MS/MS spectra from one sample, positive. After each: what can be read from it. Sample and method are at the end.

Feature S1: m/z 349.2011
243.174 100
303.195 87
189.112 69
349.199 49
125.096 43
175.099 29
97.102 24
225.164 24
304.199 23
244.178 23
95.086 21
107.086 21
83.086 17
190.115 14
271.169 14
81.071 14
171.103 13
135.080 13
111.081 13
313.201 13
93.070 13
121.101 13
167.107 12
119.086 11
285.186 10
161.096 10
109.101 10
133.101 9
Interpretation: C20H29O5+; most likely C20H28O5 as [M+H]+. No structure assigned. Estimated probability 0.92. It comes off at 4.5 min.
Structure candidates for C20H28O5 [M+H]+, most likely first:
  Gibberellin A53, C=C1CC23CC1(O)CCC2C1(C)CCCC(C)(C(=O)O)C1C3C(=O)O, p=0.21
  COC(=O)C1(C)CCCC2(C)C3CC(=O)OC(C(C)C)C3=CC(=O)C12, p=0.05
  CC(=O)OC1CCC2(C)C(C1)CC1OC3OC(=O)C4(C)CCC2C1C34, p=0.04
  Gibberellin A112, C=C1CC23CC1C(O)CC2C1(C)CCCC(C)(C(=O)O)C1C3C(=O)O, p=0.04
  not listed, p=0.66
Assigned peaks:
  81.071 = C6H9+
  83.086 = C6H11+
  93.070 = C7H9+
  95.086 = C7H11+
  97.102 = C7H13+
  107.086 = C8H11+
  109.101 = C8H13+
  111.081 = C7H11O+
  119.086 = C9H11+
  121.101 = C9H13+
  125.096 = C8H13O+
  133.101 = C10H13+
  135.080 = C9H11O+
  161.096 = C11H13O+
  167.107 = C10H15O2+
  189.112 = C9H17O4+
  225.164 = C17H21+
  243.174 = C17H23O+
  271.169 = C18H23O2+
  285.186 = C19H25O2+
  349.199 = precursor

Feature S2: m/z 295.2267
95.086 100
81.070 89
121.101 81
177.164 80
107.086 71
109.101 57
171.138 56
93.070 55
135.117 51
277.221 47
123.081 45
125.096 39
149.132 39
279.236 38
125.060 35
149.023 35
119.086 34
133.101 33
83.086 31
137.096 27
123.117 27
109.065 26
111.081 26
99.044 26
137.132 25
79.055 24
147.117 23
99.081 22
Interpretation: The ion is C18H31O3+. Estimated probability 1.00. It comes off at 4.5 min.
Assigned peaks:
  79.055 = C6H7+
  81.070 = C6H9+
  83.086 = C6H11+
  93.070 = C7H9+
  95.086 = C7H11+
  99.044 = C5H7O2+
  99.081 = C6H11O+
  107.086 = C8H11+
  109.065 = C7H9O+
  109.101 = C8H13+
  111.081 = C7H11O+
  119.086 = C9H11+
  121.101 = C9H13+
  123.081 = C8H11O+
  123.117 = C9H15+
  125.060 = C7H9O2+
  125.096 = C8H13O+
  133.101 = C10H13+
  135.117 = C10H15+
  137.096 = C9H13O+
  137.132 = C10H17+
  147.117 = C11H15+
  149.132 = C11H17+
  171.138 = C10H19O2+
  177.164 = C13H21+

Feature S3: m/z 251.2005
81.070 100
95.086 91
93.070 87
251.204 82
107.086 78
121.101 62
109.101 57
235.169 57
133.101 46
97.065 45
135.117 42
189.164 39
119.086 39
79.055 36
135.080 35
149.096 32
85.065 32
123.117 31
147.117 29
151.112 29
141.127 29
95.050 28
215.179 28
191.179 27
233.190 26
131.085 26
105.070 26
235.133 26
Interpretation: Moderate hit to Sclareolide, CC1(C)CCCC2(C)C1CCC1(C)OC(=O)CC12; C16H26O2 as [M+H]+. The formula is firmer than the structure. It comes off at 4.4 min.
Assigned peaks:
  79.055 = C6H7+
  81.070 = C6H9+
  85.065 = C5H9O+
  93.070 = C7H9+
  95.086 = C7H11+
  97.065 = C6H9O+
  105.070 = C8H9+
  107.086 = C8H11+
  109.101 = C8H13+
  119.086 = C9H11+
  121.101 = C9H13+
  123.117 = C9H15+
  131.085 = C10H11+
  133.101 = C10H13+
  135.117 = C10H15+
  147.117 = C11H15+
  149.096 = C10H13O+
  189.164 = C14H21+
  191.179 = C14H23+
  215.179 = C16H23+
  233.190 = C16H25O+

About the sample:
Source given for the study: environmental samples
MS platform: Q-Exactive
Preparation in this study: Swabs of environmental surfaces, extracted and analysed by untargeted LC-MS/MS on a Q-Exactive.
Setting: human habitat
Material: environmental swab
Dataset: MS Human Habitat Group 2
Tags: Human habitat, metabolomics, meta-metabolomics
Repository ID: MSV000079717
